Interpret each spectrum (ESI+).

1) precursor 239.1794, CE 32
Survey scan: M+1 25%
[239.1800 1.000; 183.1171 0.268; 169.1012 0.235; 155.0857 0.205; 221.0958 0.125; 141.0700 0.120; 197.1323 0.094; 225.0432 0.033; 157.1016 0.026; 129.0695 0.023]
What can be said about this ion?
Ion formula C18H23+; adduct and structure open. Retention 745 s.
Annotated peaks: 129.0695 = C10H9+; 141.0700 = C11H9+ (loss of C7H14); 155.0857 = C12H11+ (loss of C6H12); 157.1016 = C12H13+ (loss of C6H10); 169.1012 = C13H13+ (loss of C5H10); 183.1171 = C14H15+ (loss of C4H8); 197.1323 = C15H17+ (loss of C3H6); 239.1800 = precursor

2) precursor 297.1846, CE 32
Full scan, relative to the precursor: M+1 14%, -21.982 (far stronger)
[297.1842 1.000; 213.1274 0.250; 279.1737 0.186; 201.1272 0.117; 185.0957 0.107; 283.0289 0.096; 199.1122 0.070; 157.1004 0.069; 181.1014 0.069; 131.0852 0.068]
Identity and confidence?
Ion formula C20H25O2+; adduct and structure open. Retention 746 s.
Annotated peaks: 131.0852 = C10H11+; 157.1004 = C12H13+; 181.1014 = C14H13+; 185.0957 = C13H13O+; 199.1122 = C14H15O+ (loss of C6H10O); 201.1272 = C14H17O+ (loss of C6H8O); 213.1274 = C15H17O+ (loss of C5H8O); 279.1737 = C20H23O+ (loss of H2O); 297.1842 = precursor

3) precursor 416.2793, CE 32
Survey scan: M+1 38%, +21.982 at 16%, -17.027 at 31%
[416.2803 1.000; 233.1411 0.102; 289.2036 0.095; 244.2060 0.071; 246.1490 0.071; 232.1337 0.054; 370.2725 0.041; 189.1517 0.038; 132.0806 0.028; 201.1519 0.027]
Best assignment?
Ion formula C25H38NO4+; adduct and structure open. Retention 746 s.
Annotated peaks: 132.0806 = C9H10N+; 189.1517 = C13H19N+•; 201.1519 = C14H19N+•; 232.1337 = C14H18NO2+; 233.1411 = C14H19NO2+•; 244.2060 = C17H26N+; 246.1490 = C15H20NO2+; 289.2036 = C18H27NO2+•; 416.2803 = precursor

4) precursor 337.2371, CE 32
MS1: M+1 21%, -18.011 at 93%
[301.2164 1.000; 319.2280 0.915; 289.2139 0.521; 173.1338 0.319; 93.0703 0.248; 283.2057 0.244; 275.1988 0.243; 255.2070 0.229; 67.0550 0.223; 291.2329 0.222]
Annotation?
Ion formula C20H33O4+; adduct and structure open. Retention 746 s.
Annotated peaks: 67.0550 = C5H7+; 93.0703 = C7H9+; 283.2057 = C20H27O+ (loss of 3 H2O); 291.2329 = C19H31O2+ (loss of CH2O2); 301.2164 = C20H29O2+ (loss of 2 H2O); 319.2280 = C20H31O3+ (loss of H2O)
Chance of each structure: alprostadil, CCCCCC(O)C=CC1C(O)CC(=O)C1CCCCCCC(=O)O as [M+H-H2O]+, p=0.14; PGB1, CCCCCC(O)C=CC1=C(CCCCCCC(=O)O)C(=O)CC1 as [M+H]+, p=0.07; other, p=0.79

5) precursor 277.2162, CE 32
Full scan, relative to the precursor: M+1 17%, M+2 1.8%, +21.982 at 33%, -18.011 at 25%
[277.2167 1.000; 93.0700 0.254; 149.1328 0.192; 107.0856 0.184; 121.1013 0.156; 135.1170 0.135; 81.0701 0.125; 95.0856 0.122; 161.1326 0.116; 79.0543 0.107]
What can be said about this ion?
Ion formula C18H29O2+; adduct and structure open. Retention 748 s.
Annotated peaks: 79.0543 = C6H7+; 81.0701 = C6H9+; 93.0700 = C7H9+; 95.0856 = C7H11+; 107.0856 = C8H11+; 121.1013 = C9H13+; 135.1170 = C10H15+; 149.1328 = C11H17+; 161.1326 = C12H17+; 277.2167 = precursor

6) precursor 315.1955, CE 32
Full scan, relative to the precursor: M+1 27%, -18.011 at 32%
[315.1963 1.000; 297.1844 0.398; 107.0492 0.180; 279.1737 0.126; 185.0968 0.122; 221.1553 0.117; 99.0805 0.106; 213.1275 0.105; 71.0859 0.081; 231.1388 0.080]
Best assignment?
Ion formula C20H27O3+; adduct and structure open. Retention 748 s.
Annotated peaks: 71.0859 = C5H11+; 99.0805 = C6H11O+; 107.0492 = C7H7O+; 185.0968 = C13H13O+; 213.1275 = C15H17O+; 231.1388 = C15H19O2+ (loss of C5H8O); 279.1737 = C20H23O+ (loss of 2 H2O); 297.1844 = C20H25O2+ (loss of H2O); 315.1963 = precursor

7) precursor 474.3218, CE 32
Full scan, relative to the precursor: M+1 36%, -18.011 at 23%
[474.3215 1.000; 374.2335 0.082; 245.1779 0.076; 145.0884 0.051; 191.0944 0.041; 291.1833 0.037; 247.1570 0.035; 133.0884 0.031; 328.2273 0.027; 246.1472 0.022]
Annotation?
Ion formula probably C28H44NO5+. Retention 748 s.
Annotated peaks: 145.0884 = C10H11N+•; 191.0944 = C11H13NO2+•; 245.1779 = C16H23NO+•; 247.1570 = C15H21NO2+•; 291.1833 = C17H25NO3+•; 328.2273 = C21H30NO2+; 374.2335 = C22H32NO4+; 474.3215 = precursor

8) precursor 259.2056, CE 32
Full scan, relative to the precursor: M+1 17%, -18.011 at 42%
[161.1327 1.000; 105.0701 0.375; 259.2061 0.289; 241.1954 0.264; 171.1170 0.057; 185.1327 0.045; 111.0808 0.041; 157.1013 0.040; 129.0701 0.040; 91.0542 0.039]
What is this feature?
Ion formula C18H27O+; adduct and structure open. Retention 749 s.
Annotated peaks: 105.0701 = C8H9+; 111.0808 = C7H11O+; 157.1013 = C12H13+; 161.1327 = C12H17+ (loss of C6H10O); 171.1170 = C13H15+ (loss of C5H12O); 185.1327 = C14H17+ (loss of C4H10O); 241.1954 = C18H25+ (loss of H2O); 259.2061 = precursor

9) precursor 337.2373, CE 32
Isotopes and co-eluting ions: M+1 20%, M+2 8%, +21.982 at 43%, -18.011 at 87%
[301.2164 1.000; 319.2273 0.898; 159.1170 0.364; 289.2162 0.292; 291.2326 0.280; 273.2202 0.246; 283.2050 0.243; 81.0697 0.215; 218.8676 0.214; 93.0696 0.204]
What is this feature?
Ion formula C20H33O4+; adduct and structure open. Retention 750 s.
Annotated peaks: 81.0697 = C6H9+; 93.0696 = C7H9+; 159.1170 = C12H15+; 283.2050 = C20H27O+ (loss of 3 H2O); 289.2162 = C19H29O2+ (loss of CH4O2); 291.2326 = C19H31O2+ (loss of CH2O2); 301.2164 = C20H29O2+ (loss of 2 H2O); 319.2273 = C20H31O3+ (loss of H2O)

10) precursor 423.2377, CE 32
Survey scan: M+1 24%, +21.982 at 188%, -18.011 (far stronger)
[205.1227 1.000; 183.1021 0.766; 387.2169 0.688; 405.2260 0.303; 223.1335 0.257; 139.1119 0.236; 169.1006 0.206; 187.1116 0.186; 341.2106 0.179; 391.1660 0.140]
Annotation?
Ion formula probably C23H35O7+. Retention 751 s.
Annotated peaks: 139.1119 = C9H15O+; 169.1006 = C13H13+; 183.1021 = C10H15O3+; 187.1116 = C13H15O+; 205.1227 = C13H17O2+; 223.1335 = C13H19O3+; 341.2106 = C22H29O3+ (loss of CH6O4); 387.2169 = C23H31O5+ (loss of 2 H2O)

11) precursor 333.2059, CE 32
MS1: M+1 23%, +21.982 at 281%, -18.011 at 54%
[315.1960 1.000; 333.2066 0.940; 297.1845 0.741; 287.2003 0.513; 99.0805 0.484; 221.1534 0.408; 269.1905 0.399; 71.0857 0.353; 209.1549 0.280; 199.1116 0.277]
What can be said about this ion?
Ion formula C20H29O4+; adduct and structure open. Retention 752 s.
Annotated peaks: 71.0857 = C5H11+; 99.0805 = C6H11O+; 199.1116 = C14H15O+; 221.1534 = C14H21O2+; 269.1905 = C19H25O+ (loss of CH2O2 + H2O); 287.2003 = C19H27O2+ (loss of CH2O2); 297.1845 = C20H25O2+ (loss of 2 H2O); 315.1960 = C20H27O3+ (loss of H2O); 333.2066 = precursor
Chance of each structure: CCCCCC(=O)C=CC1C=CC(=O)C1CC=CCCCC(=O)O as [M+H]+, p=0.27; CCCCCC(=O)CCC1=C(CC=CC(O)CCC(=O)O)C(=O)CC1 as [M+H-H2O]+ (in silico), p=0.04; other, p=0.69

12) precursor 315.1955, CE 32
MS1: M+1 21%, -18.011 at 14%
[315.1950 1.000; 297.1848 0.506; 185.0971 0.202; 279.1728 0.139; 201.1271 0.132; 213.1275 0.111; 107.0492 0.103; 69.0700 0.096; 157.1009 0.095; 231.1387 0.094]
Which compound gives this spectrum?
Ion formula C20H27O3+; adduct and structure open. Retention 752 s.
Annotated peaks: 69.0700 = C5H9+; 107.0492 = C7H7O+; 157.1009 = C12H13+; 185.0971 = C13H13O+; 201.1271 = C14H17O+; 213.1275 = C15H17O+; 231.1387 = C15H19O2+ (loss of C5H8O); 297.1848 = C20H25O2+ (loss of H2O); 315.1950 = precursor
Chance of each structure for C20H28O4 [M+H-H2O]+: PGB3 (LMFA03010141), CCC=CCC(O)C=CC1=C(CC=CCCCC(=O)O)C(=O)CC1, p=0.15; other, p=0.85

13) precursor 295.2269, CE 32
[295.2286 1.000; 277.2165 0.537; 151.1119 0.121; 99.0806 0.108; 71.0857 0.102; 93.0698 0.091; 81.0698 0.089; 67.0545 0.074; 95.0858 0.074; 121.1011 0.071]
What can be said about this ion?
Ion formula C18H31O3+; adduct and structure open. Likely class: Fatty Acyls. Retention 753 s.
Annotated peaks: 67.0545 = C5H7+; 71.0857 = C5H11+; 81.0698 = C6H9+; 93.0698 = C7H9+; 95.0858 = C7H11+; 99.0806 = C6H11O+; 121.1011 = C9H13+; 151.1119 = C10H15O+; 277.2165 = C18H29O2+ (loss of H2O); 295.2286 = precursor

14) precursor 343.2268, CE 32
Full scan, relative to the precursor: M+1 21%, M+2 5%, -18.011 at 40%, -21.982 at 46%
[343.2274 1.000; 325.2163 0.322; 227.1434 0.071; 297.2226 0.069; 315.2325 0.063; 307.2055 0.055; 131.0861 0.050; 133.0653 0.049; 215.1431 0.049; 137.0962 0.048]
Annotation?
Ion formula C22H31O3+; adduct and structure open. Retention 753 s.
Annotated peaks: 131.0861 = C10H11+; 133.0653 = C9H9O+; 137.0962 = C9H13O+; 215.1431 = C15H19O+; 227.1434 = C16H19O+; 297.2226 = C21H29O+ (loss of CH2O2); 307.2055 = C22H27O+ (loss of 2 H2O); 315.2325 = C21H31O2+ (loss of CO); 325.2163 = C22H29O2+ (loss of H2O); 343.2274 = precursor

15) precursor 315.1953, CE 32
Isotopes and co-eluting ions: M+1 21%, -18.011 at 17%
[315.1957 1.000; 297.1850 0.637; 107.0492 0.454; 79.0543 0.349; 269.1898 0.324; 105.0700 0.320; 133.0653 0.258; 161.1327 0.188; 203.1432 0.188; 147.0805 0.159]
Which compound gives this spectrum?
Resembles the [M+H-H2O]+ spectrum of Prostaglandin A1 (CCCCCC(O)C=CC1C=CC(=O)C1CCCCCCC(=O)O, m/z 319.2268); the precursor differs by -H4. That gives C20H27O3+. Treat the relationship as a lead only. Retention 760 s.
Annotated peaks: 79.0543 = C6H7+; 105.0700 = C8H9+; 107.0492 = C7H7O+; 133.0653 = C9H9O+; 147.0805 = C10H11O+; 161.1327 = C12H17+; 203.1432 = C14H19O+; 269.1898 = C19H25O+ (loss of CH2O2); 297.1850 = C20H25O2+ (loss of H2O); 315.1957 = precursor

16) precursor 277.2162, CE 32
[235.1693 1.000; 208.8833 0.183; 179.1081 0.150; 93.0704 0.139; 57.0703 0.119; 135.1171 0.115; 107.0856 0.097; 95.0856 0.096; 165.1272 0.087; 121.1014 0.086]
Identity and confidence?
Ion formula C18H29O2+; adduct and structure open. Retention 761 s.
Annotated peaks: 57.0703 = C4H9+; 93.0704 = C7H9+; 95.0856 = C7H11+; 107.0856 = C8H11+; 121.1014 = C9H13+; 135.1171 = C10H15+; 165.1272 = C11H17O+; 235.1693 = C15H23O2+ (loss of C3H6)

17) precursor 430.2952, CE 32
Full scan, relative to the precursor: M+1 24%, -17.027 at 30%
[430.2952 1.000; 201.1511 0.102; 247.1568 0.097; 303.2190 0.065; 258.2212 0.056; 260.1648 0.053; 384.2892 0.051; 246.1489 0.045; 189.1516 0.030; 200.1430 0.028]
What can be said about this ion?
Ion formula C26H40NO4+; adduct and structure open. Retention 762 s.
Annotated peaks: 189.1516 = C13H19N+•; 200.1430 = C14H18N+; 201.1511 = C14H19N+•; 246.1489 = C15H20NO2+; 247.1568 = C15H21NO2+•; 258.2212 = C18H28N+; 260.1648 = C16H22NO2+; 303.2190 = C19H29NO2+•; 384.2892 = C25H38NO2+ (loss of CH2O2); 430.2952 = precursor

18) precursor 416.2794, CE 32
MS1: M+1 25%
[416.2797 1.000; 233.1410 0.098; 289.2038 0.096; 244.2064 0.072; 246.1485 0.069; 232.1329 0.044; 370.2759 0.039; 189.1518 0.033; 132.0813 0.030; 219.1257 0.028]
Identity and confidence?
Ion formula C25H38NO4+; adduct and structure open. Retention 763 s.
Annotated peaks: 132.0813 = C9H10N+; 189.1518 = C13H19N+•; 219.1257 = C13H17NO2+•; 232.1329 = C14H18NO2+; 233.1410 = C14H19NO2+•; 244.2064 = C17H26N+; 246.1485 = C15H20NO2+; 289.2038 = C18H27NO2+•; 416.2797 = precursor

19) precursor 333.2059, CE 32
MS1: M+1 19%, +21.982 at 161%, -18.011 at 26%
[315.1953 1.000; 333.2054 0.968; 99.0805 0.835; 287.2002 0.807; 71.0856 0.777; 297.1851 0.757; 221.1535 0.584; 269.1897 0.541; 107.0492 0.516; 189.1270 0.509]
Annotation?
Likely formula C20H28O4 ([M+H]+, ion C20H29O4+). Retention 764 s.
Annotated peaks: 71.0856 = C5H11+; 99.0805 = C6H11O+; 107.0492 = C7H7O+; 189.1270 = C13H17O+; 221.1535 = C14H21O2+; 269.1897 = C19H25O+ (loss of CH2O2 + H2O); 287.2002 = C19H27O2+ (loss of CH2O2); 297.1851 = C20H25O2+ (loss of 2 H2O); 315.1953 = C20H27O3+ (loss of H2O); 333.2054 = precursor
Chance of each structure for C20H28O4 [M+H]+: CCCCCC(=O)C=CC1C=CC(=O)C1CC=CCCCC(=O)O, p=0.39; other, p=0.61

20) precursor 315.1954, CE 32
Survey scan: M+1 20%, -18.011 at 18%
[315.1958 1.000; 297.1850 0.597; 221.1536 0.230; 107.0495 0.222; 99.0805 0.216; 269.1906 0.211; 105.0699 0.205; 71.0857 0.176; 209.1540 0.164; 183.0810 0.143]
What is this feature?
Ion formula C20H27O3+; adduct and structure open. Retention 765 s.
Annotated peaks: 71.0857 = C5H11+; 99.0805 = C6H11O+; 105.0699 = C8H9+; 107.0495 = C7H7O+; 183.0810 = C13H11O+; 209.1540 = C13H21O2+; 221.1536 = C14H21O2+ (loss of C6H6O); 269.1906 = C19H25O+ (loss of CH2O2); 297.1850 = C20H25O2+ (loss of H2O); 315.1958 = precursor

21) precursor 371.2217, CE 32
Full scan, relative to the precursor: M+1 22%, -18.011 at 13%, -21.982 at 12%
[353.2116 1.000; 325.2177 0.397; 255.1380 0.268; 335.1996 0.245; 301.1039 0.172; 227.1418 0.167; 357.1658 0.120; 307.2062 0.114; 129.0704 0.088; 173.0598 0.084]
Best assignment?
Ion formula C23H31O4+; adduct and structure open. Retention 766 s.
Annotated peaks: 129.0704 = C10H9+; 173.0598 = C11H9O2+; 255.1380 = C17H19O2+; 307.2062 = C22H27O+ (loss of CH2O2 + H2O); 325.2177 = C22H29O2+ (loss of CH2O2); 353.2116 = C23H29O3+ (loss of H2O)

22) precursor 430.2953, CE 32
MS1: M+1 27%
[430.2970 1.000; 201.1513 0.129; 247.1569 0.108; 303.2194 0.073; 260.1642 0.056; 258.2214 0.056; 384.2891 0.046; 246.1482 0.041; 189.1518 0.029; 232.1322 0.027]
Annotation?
Ion formula C26H40NO4+; adduct and structure open. Retention 766 s.
Annotated peaks: 189.1518 = C13H19N+•; 201.1513 = C14H19N+•; 246.1482 = C15H20NO2+; 247.1569 = C15H21NO2+•; 258.2214 = C18H28N+; 260.1642 = C16H22NO2+; 303.2194 = C19H29NO2+•; 384.2891 = C25H38NO2+ (loss of CH2O2); 430.2970 = precursor

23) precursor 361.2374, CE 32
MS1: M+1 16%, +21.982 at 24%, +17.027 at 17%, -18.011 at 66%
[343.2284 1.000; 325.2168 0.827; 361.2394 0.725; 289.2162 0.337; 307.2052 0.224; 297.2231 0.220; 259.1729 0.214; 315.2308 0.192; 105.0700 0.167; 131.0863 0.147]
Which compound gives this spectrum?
Level 3: related to the [M+H-H2O]+ ion of Prostaglandin E2, CCCCCC(O)C=CC1C(O)CC(=O)C1CC=CCCCC(=O)O, with +C2H2 (+26.0157 Da). Ion formula C22H33O4+. The formula is firmer than the structure. Retention 767 s.
Annotated peaks: 105.0700 = C8H9+; 131.0863 = C10H11+; 289.2162 = C19H29O2+ (loss of C3H4O2); 307.2052 = C22H27O+ (loss of 3 H2O); 325.2168 = C22H29O2+ (loss of 2 H2O); 343.2284 = C22H31O3+ (loss of H2O); 361.2394 = precursor

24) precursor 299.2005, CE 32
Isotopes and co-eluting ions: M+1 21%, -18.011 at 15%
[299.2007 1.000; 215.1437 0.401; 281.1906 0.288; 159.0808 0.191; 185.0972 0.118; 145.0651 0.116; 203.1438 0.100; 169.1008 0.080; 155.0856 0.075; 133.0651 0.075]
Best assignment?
Ion formula C20H27O2+; adduct and structure open. May be an in-source fragment. Retention 769 s.
Annotated peaks: 133.0651 = C9H9O+; 145.0651 = C10H9O+; 155.0856 = C12H11+; 159.0808 = C11H11O+; 169.1008 = C13H13+; 185.0972 = C13H13O+; 203.1438 = C14H19O+ (loss of C6H8O); 215.1437 = C15H19O+ (loss of C5H8O); 281.1906 = C20H25O+ (loss of H2O); 299.2007 = precursor

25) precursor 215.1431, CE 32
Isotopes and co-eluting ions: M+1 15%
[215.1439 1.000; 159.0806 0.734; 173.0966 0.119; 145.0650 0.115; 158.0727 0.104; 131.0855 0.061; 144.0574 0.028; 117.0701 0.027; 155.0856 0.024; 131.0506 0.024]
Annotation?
Ion formula C15H19O+; adduct and structure open. May be an in-source fragment. Retention 770 s.
Annotated peaks: 131.0855 = C10H11+ (loss of C5H8O); 145.0650 = C10H9O+ (loss of C5H10); 158.0727 = C11H10O+•; 159.0806 = C11H11O+ (loss of C4H8); 173.0966 = C12H13O+ (loss of C3H6); 215.1439 = precursor

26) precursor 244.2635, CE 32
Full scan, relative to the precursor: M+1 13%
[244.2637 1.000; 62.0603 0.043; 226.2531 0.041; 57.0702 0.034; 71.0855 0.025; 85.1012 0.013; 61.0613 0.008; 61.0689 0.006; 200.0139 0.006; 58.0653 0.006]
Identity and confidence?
Likely formula C15H33NO ([M+H]+, ion C15H34NO+). Retention 771 s.
Annotated peaks: 57.0702 = C4H9+; 58.0653 = C3H8N+; 62.0603 = C2H8NO+; 71.0855 = C5H11+; 85.1012 = C6H13+; 226.2531 = C15H32N+ (loss of H2O); 244.2637 = precursor
Chance of each structure for C15H33NO [M+H]+: 2-(tridecan-2-ylamino)ethanol, CCCCCCCCCCCC(C)NCCO, p=0.15; other, p=0.85

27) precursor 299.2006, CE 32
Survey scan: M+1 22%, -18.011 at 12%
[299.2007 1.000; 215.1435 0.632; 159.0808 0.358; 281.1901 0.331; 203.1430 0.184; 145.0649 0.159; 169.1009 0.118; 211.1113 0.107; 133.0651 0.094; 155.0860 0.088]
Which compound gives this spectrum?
Ion formula C20H27O2+; adduct and structure open. May be an in-source fragment. Retention 774 s.
Annotated peaks: 133.0651 = C9H9O+; 145.0649 = C10H9O+; 155.0860 = C12H11+; 159.0808 = C11H11O+; 169.1009 = C13H13+; 203.1430 = C14H19O+ (loss of C6H8O); 211.1113 = C15H15O+ (loss of C5H12O); 215.1435 = C15H19O+ (loss of C5H8O); 281.1901 = C20H25O+ (loss of H2O); 299.2007 = precursor

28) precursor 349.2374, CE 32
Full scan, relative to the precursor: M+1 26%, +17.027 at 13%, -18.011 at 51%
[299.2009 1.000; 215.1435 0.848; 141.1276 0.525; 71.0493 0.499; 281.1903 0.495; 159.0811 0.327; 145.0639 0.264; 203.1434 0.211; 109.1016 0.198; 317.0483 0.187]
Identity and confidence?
Ion formula C21H33O4+; adduct and structure open. Retention 774 s.
Annotated peaks: 71.0493 = C4H7O+; 109.1016 = C8H13+; 141.1276 = C9H17O+; 159.0811 = C11H11O+; 203.1434 = C14H19O+; 215.1435 = C15H19O+; 281.1903 = C20H25O+ (loss of CH8O3); 299.2009 = C20H27O2+ (loss of CH6O2)

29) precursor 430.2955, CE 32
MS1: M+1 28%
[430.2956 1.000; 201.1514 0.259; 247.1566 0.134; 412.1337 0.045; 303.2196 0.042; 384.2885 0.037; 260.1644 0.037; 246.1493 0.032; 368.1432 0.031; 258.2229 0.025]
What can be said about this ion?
Ion formula C26H40NO4+; adduct and structure open. Retention 775 s.
Annotated peaks: 201.1514 = C14H19N+•; 246.1493 = C15H20NO2+; 247.1566 = C15H21NO2+•; 258.2229 = C18H28N+; 260.1644 = C16H22NO2+; 303.2196 = C19H29NO2+•; 430.2956 = precursor

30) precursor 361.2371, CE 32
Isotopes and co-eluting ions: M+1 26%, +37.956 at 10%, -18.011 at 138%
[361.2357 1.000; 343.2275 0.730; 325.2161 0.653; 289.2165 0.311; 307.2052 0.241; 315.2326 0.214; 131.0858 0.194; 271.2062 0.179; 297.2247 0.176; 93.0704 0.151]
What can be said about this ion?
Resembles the [M+H-H2O]+ spectrum of Prostaglandin E2 (CCCCCC(O)C=CC1C(O)CC(=O)C1CC=CCCCC(=O)O, m/z 335.2217); the precursor differs by +C2H2. Ion formula C22H33O4+. The formula is firmer than the structure. Retention 776 s.
Annotated peaks: 93.0704 = C7H9+; 131.0858 = C10H11+; 271.2062 = C19H27O+ (loss of C3H6O3); 289.2165 = C19H29O2+ (loss of C3H4O2); 307.2052 = C22H27O+ (loss of 3 H2O); 315.2326 = C21H31O2+ (loss of CH2O2); 325.2161 = C22H29O2+ (loss of 2 H2O); 343.2275 = C22H31O3+ (loss of H2O); 361.2357 = precursor

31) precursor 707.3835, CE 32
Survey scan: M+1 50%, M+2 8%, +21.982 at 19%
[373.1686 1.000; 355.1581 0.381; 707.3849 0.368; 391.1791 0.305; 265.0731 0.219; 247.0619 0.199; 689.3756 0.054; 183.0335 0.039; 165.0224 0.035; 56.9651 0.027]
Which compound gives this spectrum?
Formula C37H48F2N8O4 ([M+H]+), rings plus double bonds: 17. No structure assigned. Retention 776 s.
Annotated peaks: 689.3756 = C37H47F2N8O3+ (loss of H2O); 707.3849 = precursor

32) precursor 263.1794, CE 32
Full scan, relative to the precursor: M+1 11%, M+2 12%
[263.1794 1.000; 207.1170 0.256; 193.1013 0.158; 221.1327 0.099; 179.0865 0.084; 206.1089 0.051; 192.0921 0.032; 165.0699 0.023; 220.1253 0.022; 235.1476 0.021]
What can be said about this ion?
Ion formula C20H23+; adduct and structure open. Retention 776 s.
Annotated peaks: 165.0699 = C13H9+ (loss of C7H14); 179.0865 = C14H11+ (loss of C6H12); 193.1013 = C15H13+ (loss of C5H10); 206.1089 = C16H14+•; 207.1170 = C16H15+ (loss of C4H8); 221.1327 = C17H17+ (loss of C3H6); 235.1476 = C18H19+ (loss of C2H4); 263.1794 = precursor

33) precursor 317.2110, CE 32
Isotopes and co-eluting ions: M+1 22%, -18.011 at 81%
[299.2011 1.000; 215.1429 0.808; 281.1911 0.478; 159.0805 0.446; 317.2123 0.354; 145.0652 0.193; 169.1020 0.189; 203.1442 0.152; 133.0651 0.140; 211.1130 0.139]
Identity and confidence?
Ion formula C20H29O3+; adduct and structure open. May be an in-source fragment. Retention 777 s.
Annotated peaks: 133.0651 = C9H9O+; 145.0652 = C10H9O+; 159.0805 = C11H11O+; 169.1020 = C13H13+; 203.1442 = C14H19O+; 215.1429 = C15H19O+; 281.1911 = C20H25O+ (loss of 2 H2O); 299.2011 = C20H27O2+ (loss of H2O); 317.2123 = precursor

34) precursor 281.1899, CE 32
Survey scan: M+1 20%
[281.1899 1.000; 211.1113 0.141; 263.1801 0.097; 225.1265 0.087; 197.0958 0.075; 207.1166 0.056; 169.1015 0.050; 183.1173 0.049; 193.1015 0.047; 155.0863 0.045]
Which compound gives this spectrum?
Ion formula C20H25O+; adduct and structure open. May be an in-source fragment. Retention 777 s.
Annotated peaks: 155.0863 = C12H11+; 169.1015 = C13H13+; 183.1173 = C14H15+ (loss of C6H10O); 193.1015 = C15H13+ (loss of C5H12O); 197.0958 = C14H13O+ (loss of C6H12); 207.1166 = C16H15+ (loss of C4H10O); 211.1113 = C15H15O+ (loss of C5H10); 263.1801 = C20H23+ (loss of H2O); 281.1899 = precursor

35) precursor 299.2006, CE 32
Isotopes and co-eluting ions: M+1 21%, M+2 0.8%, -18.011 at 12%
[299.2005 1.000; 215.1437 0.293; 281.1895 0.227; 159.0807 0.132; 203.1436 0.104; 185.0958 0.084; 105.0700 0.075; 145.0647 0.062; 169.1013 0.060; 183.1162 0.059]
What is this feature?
Ion formula C20H27O2+; adduct and structure open. May be an in-source fragment. Retention 778 s.
Annotated peaks: 105.0700 = C8H9+; 145.0647 = C10H9O+; 159.0807 = C11H11O+; 169.1013 = C13H13+; 183.1162 = C14H15+; 185.0958 = C13H13O+; 203.1436 = C14H19O+ (loss of C6H8O); 215.1437 = C15H19O+ (loss of C5H8O); 281.1895 = C20H25O+ (loss of H2O); 299.2005 = precursor

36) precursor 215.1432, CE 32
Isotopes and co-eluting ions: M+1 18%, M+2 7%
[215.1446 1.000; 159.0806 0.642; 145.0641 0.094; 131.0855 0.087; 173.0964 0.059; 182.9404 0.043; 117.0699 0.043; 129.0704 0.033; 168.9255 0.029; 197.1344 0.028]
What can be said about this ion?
Ion formula C15H19O+; adduct and structure open. May be an in-source fragment. Retention 778 s.
Annotated peaks: 117.0699 = C9H9+ (loss of C6H10O); 129.0704 = C10H9+ (loss of C5H10O); 131.0855 = C10H11+ (loss of C5H8O); 145.0641 = C10H9O+ (loss of C5H10); 159.0806 = C11H11O+ (loss of C4H8); 173.0964 = C12H13O+ (loss of C3H6); 215.1446 = precursor

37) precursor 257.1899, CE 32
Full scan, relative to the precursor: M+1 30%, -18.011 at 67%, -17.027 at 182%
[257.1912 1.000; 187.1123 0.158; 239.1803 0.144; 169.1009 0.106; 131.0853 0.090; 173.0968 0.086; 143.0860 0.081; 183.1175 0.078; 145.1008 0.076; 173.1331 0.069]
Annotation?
Ion formula C18H25O+; adduct and structure open. Retention 781 s.
Annotated peaks: 131.0853 = C10H11+; 143.0860 = C11H11+; 145.1008 = C11H13+; 169.1009 = C13H13+ (loss of C5H12O); 173.0968 = C12H13O+ (loss of C6H12); 173.1331 = C13H17+ (loss of C5H8O); 183.1175 = C14H15+ (loss of C4H10O); 187.1123 = C13H15O+ (loss of C5H10); 239.1803 = C18H23+ (loss of H2O); 257.1912 = precursor

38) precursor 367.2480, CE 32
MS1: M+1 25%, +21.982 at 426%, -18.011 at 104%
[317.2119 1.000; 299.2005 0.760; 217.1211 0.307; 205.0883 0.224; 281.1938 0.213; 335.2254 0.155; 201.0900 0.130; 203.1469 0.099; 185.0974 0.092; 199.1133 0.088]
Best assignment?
Ion formula C21H35O5+; adduct and structure open. This ion alone may not settle the call. Retention 782 s.
Annotated peaks: 299.2005 = C20H27O2+ (loss of CH8O3); 317.2119 = C20H29O3+ (loss of CH6O2)

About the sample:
Source: Homo sapiens
Mass spectrometer: Thermo Q Exactive HF-X Orbitrap
Run details: material: seminal plasma; clinical group: low semen quality; birth outcome: Live birth; chromatography: Reversed phase; Acquity UPLC HSS T3 C18 (100 x 2.1mm, 1.8um)
Study: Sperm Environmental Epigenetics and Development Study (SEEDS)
